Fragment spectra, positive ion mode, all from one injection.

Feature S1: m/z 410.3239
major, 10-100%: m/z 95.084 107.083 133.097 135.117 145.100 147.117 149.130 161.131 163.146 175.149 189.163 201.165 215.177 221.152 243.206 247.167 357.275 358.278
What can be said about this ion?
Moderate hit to Deoxycholic acid, CC(CCC(=O)O)C1CCC2C3CCC4CC(O)CCC4(C)C3CC(O)C12C; C24H40O4 as [M+NH4]+. The formula is firmer than the structure. The spectrum does not separate it from ChenoDeoxyCholic acid (CC(CCC(=O)O)C1CCC2C3C(O)CC4CC(O)CCC4(C)C3CCC12C). It comes off at 374 s.
Fragment ions: m/z 357.275 C24H37O2+ (2 H2O + NH3 lost); m/z 221.152 C14H21O2+; m/z 215.177 C16H23+; m/z 189.163 C14H21+; m/z 163.146 C12H19+; m/z 161.131 C12H17+; m/z 149.130 C11H17+; m/z 147.117 C11H15+; m/z 145.100 C11H13+; m/z 135.117 C10H15+; m/z 107.083 C8H11+; m/z 95.084 C7H11+

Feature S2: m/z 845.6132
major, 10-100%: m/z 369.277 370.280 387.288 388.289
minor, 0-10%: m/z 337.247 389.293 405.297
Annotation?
Ion formula C50H85O10+; adduct and structure open. Class: Steroids and steroid derivatives. Confidence 0.99. It comes off at 372 s.
Fragment ions: m/z 405.297 C25H41O4+; m/z 387.288 C25H39O3+; m/z 369.277 C25H37O2+; m/z 337.247 C24H33O+
Ranked candidates for C25H42O5 [2M+H]+: Cholic Acid, Methyl Ester, COC(=O)CCC(C)C1CCC2C3C(O)CC4CC(O)CCC4(C)C3CC(O)C12C (0.30); COC(=O)CCC(C)C1CC(O)C2C3C(O)CC4CC(O)CCC4(C)C3CCC12C (0.04); COC(=O)CCC(C)C1CCC2C3CCC4(O)CC(O)CCC4(C)C3CC(O)C12C (0.03); none of these (0.63)

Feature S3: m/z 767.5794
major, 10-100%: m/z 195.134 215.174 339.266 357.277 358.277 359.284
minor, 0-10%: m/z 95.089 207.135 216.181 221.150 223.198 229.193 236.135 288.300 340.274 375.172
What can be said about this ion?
Ion formula C48H79O7+; adduct and structure open. Confidence 0.97. It comes off at 377 s.
Fragment ions: m/z 357.277 C24H37O2+; m/z 339.266 C24H35O+; m/z 229.193 C17H25+; m/z 221.150 C14H21O2+; m/z 207.135 C13H19O2+

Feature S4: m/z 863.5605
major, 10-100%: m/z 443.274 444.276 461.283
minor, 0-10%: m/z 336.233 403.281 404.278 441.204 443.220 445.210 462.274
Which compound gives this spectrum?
Ion formula C50H80NaO10+; adduct and structure open. Class: Steroids and steroid derivatives. Confidence 0.92. It comes off at 351 s.

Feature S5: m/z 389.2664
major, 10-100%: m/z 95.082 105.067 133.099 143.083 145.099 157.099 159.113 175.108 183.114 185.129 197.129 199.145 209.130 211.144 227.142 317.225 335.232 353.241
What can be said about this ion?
Ion formula C24H37O4+; adduct and structure open. Confidence 1.00. It comes off at 305 s.
Fragment ions: m/z 353.241 C24H33O2+ (2 H2O lost); m/z 335.232 C24H31O+ (3 H2O lost); m/z 317.225 C24H29+ (H8O4 lost); m/z 227.142 C16H19O+; m/z 209.130 C16H17+; m/z 199.145 C15H19+; m/z 197.129 C15H17+; m/z 185.129 C14H17+; m/z 183.114 C14H15+; m/z 175.108 C12H15O+; m/z 157.099 C12H13+; m/z 145.099 C11H13+; m/z 143.083 C11H11+; m/z 133.099 C10H13+

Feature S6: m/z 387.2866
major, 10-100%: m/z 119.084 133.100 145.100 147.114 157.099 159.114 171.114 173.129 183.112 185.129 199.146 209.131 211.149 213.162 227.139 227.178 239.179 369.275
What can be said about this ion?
Ion formula C25H39O3+; adduct and structure open. Possibly formed in the source. Confidence 1.00. It comes off at 370 s.
Fragment ions: m/z 369.275 C25H37O2+ (H2O lost); m/z 239.179 C18H23+; m/z 227.178 C17H23+; m/z 227.139 C16H19O+; m/z 213.162 C16H21+; m/z 209.131 C16H17+; m/z 199.146 C15H19+; m/z 185.129 C14H17+; m/z 173.129 C13H17+; m/z 171.114 C13H15+; m/z 159.114 C12H15+; m/z 157.099 C12H13+; m/z 147.114 C11H15+; m/z 145.100 C11H13+; m/z 133.100 C10H13+; m/z 119.084 C9H11+

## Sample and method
Organism or sample type: Mus musculus
Instrument: maXis
Preparation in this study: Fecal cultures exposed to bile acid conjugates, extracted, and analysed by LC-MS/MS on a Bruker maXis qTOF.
Dose: 25 uM
Treatment: Leu-conjugated bile acid
Method: LC-MS maXis
Material: fecal culture
Dataset: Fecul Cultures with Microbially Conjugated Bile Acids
Tags: Bile acid
